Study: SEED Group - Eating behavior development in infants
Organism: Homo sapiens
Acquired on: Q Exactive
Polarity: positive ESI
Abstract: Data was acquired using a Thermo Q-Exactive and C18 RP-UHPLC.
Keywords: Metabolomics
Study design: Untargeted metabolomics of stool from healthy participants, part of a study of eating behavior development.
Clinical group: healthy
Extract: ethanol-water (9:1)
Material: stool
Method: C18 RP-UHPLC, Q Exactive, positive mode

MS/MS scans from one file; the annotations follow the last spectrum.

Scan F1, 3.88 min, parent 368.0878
92.0495: 98.8 <C6H6N+>
122.0600: 76.0 <C7H8NO+>
138.0550: 7.4 <C7H8NO2+ from *c1nccc(OC)c1OC>
140.0706: 29.8
152.0706: 100.0 <C8H10NO2+ from *Cc1nccc(OC)c1OC>
170.0811: 15.8
184.0427: 80.5 <C8H10NO2S+ from *SCc1nccc(OC)c1OC>
185.0525: 9.1 <C8H7F2N2O+ from *c1nc2cc(OC(F)F)ccc2[nH]1>
335.1071: 7.8
368.0876: 92.2 <C16H16F2N3O3S+ precursor>
Scan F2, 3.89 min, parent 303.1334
86.0964: 13.2 <C5H12N+>
229.1336: 8.9 <C14H17N2O+ loss of C2H2O3>
229.1950: 8.3
243.1127: 29.3 <C14H15N2O2+ loss of C2H4O2>
257.1284: 56.0 <C15H17N2O2+ loss of CH2O2>
257.1891: 18.8
273.1846: 13.2
285.1229: 100.0 <C16H17N2O3+ loss of H2O>
286.1264: 8.4
303.1347: 10.5 <C16H19N2O4+ precursor>
Scan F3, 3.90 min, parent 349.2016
95.0856: 9.8 <C7H11+>
224.1281: 13.5
229.1951: 9.0 <C17H25+ loss of C3H4O5>
239.1794: 24.4 <C18H23+ loss of C2H6O5>
257.1898: 66.4 <C18H25O+ loss of C2H4O4>
285.1231: 47.9
285.1844: 79.0 <C19H25O2+ loss of CH2O2 + H2O>
303.1337: 12.1
303.1948: 100.0 <C19H27O3+ loss of CH2O2>
331.1903: 23.3 <C20H27O4+ loss of H2O>
Scan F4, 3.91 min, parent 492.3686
89.0597: 17.1
100.0757: 4.4 <C5H10NO+>
128.0705: 11.2 <C6H10NO2+>
133.0858: 7.0
474.3579: 100.0 <C29H48NO4+ loss of H2O>
475.3612: 11.2
Scan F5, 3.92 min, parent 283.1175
89.0597: 40.0 <C4H9O2+ loss of C10H10O4>
165.0546: 40.5 <C9H9O3+ loss of C5H10O3>
191.1066: 69.2 <C12H15O2+ loss of C2H4O4>
201.0909: 24.0 <C13H13O2+ loss of CH6O4>
205.0859: 57.1 <C12H13O3+ loss of C2H6O3>
219.1016: 100.0 <C13H15O3+ loss of CH2O2 + H2O>
223.0968: 46.3 <C12H15O4+ loss of C2H4O2>
237.1121: 67.1 <C13H17O4+ loss of CH2O2>
247.0963: 71.0 <C14H15O4+ loss of 2 H2O>
265.1068: 65.5 <C14H17O5+ loss of H2O>
Scan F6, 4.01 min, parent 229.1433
81.0700: 27.1 <C6H9+ loss of C6H12O4>
105.0699: 17.3 <C8H9+ loss of C4H12O4>
119.0855: 15.8 <C9H11+ loss of C3H10O4>
121.1012: 13.6
123.1167: 20.6 <C9H15+ loss of C3H6O4>
147.1168: 100.0 <C11H15+ loss of CH6O4>
157.1012: 17.1 <C12H13+ loss of H8O4>
165.1275: 43.7 <C11H17O+ loss of CH2O2 + H2O>
175.1117: 19.5 <C12H15O+ loss of 3 H2O>
229.1435: 79.0 <C12H21O4+ precursor>
Scan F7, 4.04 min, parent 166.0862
56.9652: 7.2
57.0703: 5.4 <C4H9+ loss of C5H3NO2>
84.9598: 61.4
102.9702: 13.3
120.0807: 100.0 <C8H10N+ loss of CH2O2>
120.9807: 5.2
Scan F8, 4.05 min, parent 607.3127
89.0597: 5.2
301.1538: 11.2 <C17H21N2O3+>
315.1331: 11.8 <C17H19N2O4+>
317.1492: 100.0 <C17H21N2O4+>
318.1523: 6.7
Scan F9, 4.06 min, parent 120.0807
72.0810: 4.8
73.0843: 12.0
86.0036: 6.4
91.0541: 9.9 <C7H7+ loss of CH3N>
93.0699: 20.0 <C7H9+ loss of HCN>
95.0088: 4.2
95.0491: 4.4
97.0075: 5.4
103.0542: 31.3 <C8H7+ loss of NH3>
120.0807: 100.0 <C8H10N+ precursor>
Scan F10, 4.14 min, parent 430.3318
81.0336: 2.3 <C5H5O+>
95.0854: 1.7 <C7H11+>
100.0756: 4.4 <C5H10NO+>
128.0705: 29.2 <C6H10NO2+>
140.1068: 2.4 <C8H14NO+>
156.1020: 1.8 <C8H14NO2+>
161.1324: 3.9 <C12H17+>
255.2105: 2.5 <C19H27+ loss of C8H17NO3>
273.2208: 2.7 <C19H29O+ loss of C8H15NO2>
430.3315: 100.0 <C27H44NO3+ precursor>
Scan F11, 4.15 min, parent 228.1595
55.0547: 10.6 <C4H7+ loss of C8H15NO3>
69.0702: 8.2 <C5H9+ loss of C7H13NO3>
71.0494: 12.8 <C4H7O+ loss of C8H15NO2>
84.0809: 4.1 <C5H10N+ loss of C7H12O3>
97.0648: 15.5 <C6H9O+ loss of C6H13NO2>
97.1012: 17.3 <C7H13+ loss of C5H9NO3>
140.1069: 21.4 <C8H14NO+ loss of C4H8O2>
158.1176: 100.0 <C8H16NO2+ loss of C4H6O>
210.1488: 20.4 <C12H20NO2+ loss of H2O>
228.1593: 16.5 <C12H22NO3+ precursor>
Scan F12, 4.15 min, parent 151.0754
79.0544: 4.7 <C6H7+ loss of C3H4O2>
91.0542: 12.4 <C7H7+ loss of C2H4O2>
95.0855: 6.4 <C7H11+ loss of C2O2>
100.0243: 7.5
105.0699: 14.8 <C8H9+ loss of CH2O2>
107.0855: 100.0 <C8H11+ loss of CO2>
109.0648: 10.3 <C7H9O+ loss of C2H2O>
128.0192: 13.2
133.0648: 5.6 <C9H9O+ loss of H2O>
151.0755: 11.9 <C9H11O2+ precursor>
Scan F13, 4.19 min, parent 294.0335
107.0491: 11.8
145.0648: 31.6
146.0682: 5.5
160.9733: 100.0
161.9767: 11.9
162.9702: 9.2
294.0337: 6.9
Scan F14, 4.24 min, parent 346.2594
67.0546: 31.3 <C5H7+>
81.0700: 62.0 <C6H9+>
93.0699: 42.0 <C7H9+>
95.0855: 39.6 <C7H11+>
107.0855: 37.0 <C8H11+>
121.1012: 36.9
133.1011: 44.8 <C10H13+>
195.1380: 93.0
213.1482: 43.7 <C12H21O3+ loss of C6H15NO2>
275.2001: 100.0 <C18H27O2+ loss of H9NO3>
Scan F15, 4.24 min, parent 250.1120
69.0702: 13.8 <C5H9+ loss of C6H7N5S>
182.0495: 100.0 <C6H8N5S+ loss of C5H8>
194.0494: 14.7 <C7H8N5S+ loss of C4H8>
250.1119: 52.3 <C11H16N5S+ precursor>
Scan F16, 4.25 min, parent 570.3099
70.0654: 30.4 <C4H8N+>
89.0597: 29.2
161.1325: 24.8 <C12H17+>
255.2104: 63.2 <C19H27+>
353.1783: 23.1 <C19H29O4S+>
365.2845: 20.2 <C26H37O+>
394.3102: 22.9 <C27H40NO+ loss of C2H8O7S>
412.3208: 100.0 <C27H42NO2+ loss of C2H6O6S>
510.2882: 59.9 <C27H44NO6S+ loss of C2H4O2>
570.3093: 55.6 <C29H48NO8S+ precursor>
Scan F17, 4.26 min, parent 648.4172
89.0597: 20.9 <C4H9O2+>
129.0910: 100.0 <C7H13O2+>
133.0859: 10.8 <C6H13O3+>
Scan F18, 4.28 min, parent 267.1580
81.0700: 8.2 <C6H9+ loss of C9H14O4>
107.0855: 13.6 <C8H11+ loss of C7H12O4>
111.0441: 10.2 <C6H7O2+ loss of C9H16O2>
137.0598: 100.0 <C8H9O2+ loss of C7H14O2>
175.1482: 6.1 <C13H19+ loss of C2H4O4>
185.1326: 8.0 <C14H17+ loss of CH6O4>
203.1433: 8.9 <C14H19O+ loss of CH2O2 + H2O>
213.1275: 7.5 <C15H17O+ loss of 3 H2O>
249.1484: 22.7 <C15H21O3+ loss of H2O>
267.1573: 55.7 <C15H23O4+ precursor>
Scan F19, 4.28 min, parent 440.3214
57.0339: 9.2 <C3H5O+>
59.0496: 100.0 <C3H7O+>
81.0700: 8.9 <C6H9+>
83.0856: 9.2 <C6H11+>
86.0965: 9.1
97.0649: 10.7 <C6H9O+>
115.0754: 57.5 <C6H11O2+>
117.0910: 30.4 <C6H13O2+>
126.0913: 9.5
175.1331: 10.3 <C9H19O3+>
Scan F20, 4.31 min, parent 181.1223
93.0699: 4.4 <C7H9+ loss of C4H8O2>
95.0855: 6.8 <C7H11+ loss of C4H6O2>
105.0335: 14.6
107.0855: 11.8 <C8H11+ loss of C3H6O2>
121.1011: 8.4
135.1168: 24.0 <C10H15+ loss of CH2O2>
139.0753: 4.4 <C8H11O2+ loss of C3H6>
145.1011: 5.6 <C11H13+ loss of 2 H2O>
163.1117: 19.6 <C11H15O+ loss of H2O>
181.1222: 100.0 <C11H17O2+ precursor>

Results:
F1 (368.0878): C16H15F2N3O3S, seen as [M+H]+. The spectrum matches Pantoprazole sulfide, COc1ccnc(CSc2nc3cc(OC(F)F)ccc3[nH]2)c1OC (MSI level 2).
F2 (303.1334): Likely formula C16H18N2O4 ([M+H]+, ion C16H19N2O4+).
F3 (349.2016): Likely formula C20H28O5 ([M+H]+, ion C20H29O5+).
Possible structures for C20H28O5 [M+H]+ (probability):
  Gibberellin A53, C=C1CC23CC1(O)CCC2C1(C)CCCC(C)(C(=O)O)C1C3C(=O)O (9%)
  C=C1CC23CC1CCC2C1(CO)CCCC(C)(C(=O)O)C1C3C(=O)O (7%)
  C=C1CC2(C=O)CC1CCC2C1(C)CCCC(C)(C(=O)O)C1C(=O)O (3%)
  other (81%)
F4 (492.3686): Likely formula C29H49NO5 ([M+H]+, ion C29H50NO5+). Likely class: Steroids and steroid derivatives.
F5 (283.1175): Likely formula C14H18O6 ([M+H]+, ion C14H19O6+).
F6 (229.1433): C12H20O4, seen as [M+H]+: FA 12:2;O2. The places of the oxygens and of any double bond are not determined. (fatty acid)
F7 (166.0862): Likely formula C9H11NO2 ([M+H]+, ion C9H12NO2+).
Possible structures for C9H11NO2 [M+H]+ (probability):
  Phenylalanine, NC(Cc1ccccc1)C(=O)O (41%)
  other (59%)
F8 (607.3127): Ion formula C33H43N4O7+; adduct and structure open. Likely class: Tetrapyrroles and derivatives.
F9 (120.0807): Ion formula C8H10N+; adduct and structure open.
F10 (430.3318): Likely formula C27H43NO3 ([M+H]+, ion C27H44NO3+).
F11 (228.1595): Likely formula C12H21NO3 ([M+H]+, ion C12H22NO3+).
Possible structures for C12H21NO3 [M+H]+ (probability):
  3-butanoyl-5,5-dimethyl-4-propan-2-yl-1,3-oxazolidin-2-one, CCCC(=O)N1C(=O)OC(C)(C)C1C(C)C (6%)
  [(2S,3S)-2-(2-methylpropyl)-5-oxopyrrolidin-3-yl] butanoate, CCCC(=O)OC1CC(=O)NC1CC(C)C (4%)
  other (90%)
F12 (151.0754): Likely formula C9H10O2 ([M+H]+, ion C9H11O2+). Likely class: Benzene and substituted derivatives.
Possible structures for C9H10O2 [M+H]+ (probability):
  3,4-Dimethylbenzoic acid, Cc1ccc(C(=O)O)cc1C (22%)
  Hydrocinnamic acid, O=C(O)CCc1ccccc1 (9%)
  3,5-dimethylbenzoic acid, Cc1cc(C)cc(C(=O)O)c1 (8%)
  2,3-dimethylbenzoic acid, Cc1cccc(C(=O)O)c1C (7%)
  2,4-dimethylbenzoic acid, Cc1ccc(C(=O)O)c(C)c1 (5%)
  other (49%)
F13 (294.0335): No annotation.
F14 (346.2594): Ion formula C18H36NO5+; adduct and structure open. Likely class: Fatty Acyls.
F15 (250.1120): Ion formula C11H16N5S+; adduct and structure open.
F16 (570.3099): Likely formula C29H47NO8S ([M+H]+, ion C29H48NO8S+). Likely class: Steroids and steroid derivatives.
F17 (648.4172): Likely formula C29H58O14 ([M+NH4]+, ion C29H62NO14+).
Possible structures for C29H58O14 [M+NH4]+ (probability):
  CCC(C)C(=O)OCCOCCOCCOCCOCCOCCOCCOCCOCCOCCOCCOCCO (18%)
  CC(C)CC(=O)OCCOCCOCCOCCOCCOCCOCCOCCOCCOCCOCCOCCO (in silico) (6%)
  CCCCC(=O)OCCOCCOCCOCCOCCOCCOCCOCCOCCOCCOCCOCCO (in silico) (5%)
  other (71%)
F18 (267.1580): Ion formula C15H23O4+; adduct and structure open.
F19 (440.3214): Likely formula C21H42O8 ([M+NH4]+, ion C21H46NO8+). Likely class: Organooxygen compounds.
Possible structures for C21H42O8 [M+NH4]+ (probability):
  CC(O)COC(C)COC(C)COC(C)COC(C)COC(C)COCC1CO1 (in silico) (10%)
  CC(=O)COC(C)COC(C)COC(C)COC(C)COC(C)COC(C)CO (in silico) (3%)
  other (87%)
F20 (181.1223): Putatively Dihydroactinidiolide (C11H16O2, [M+H]+): C12(C)CCCC(C)(C)C1=CC(=O)O2 Stereochemistry is not determined. (Organoheterocyclic compounds > Benzofurans)
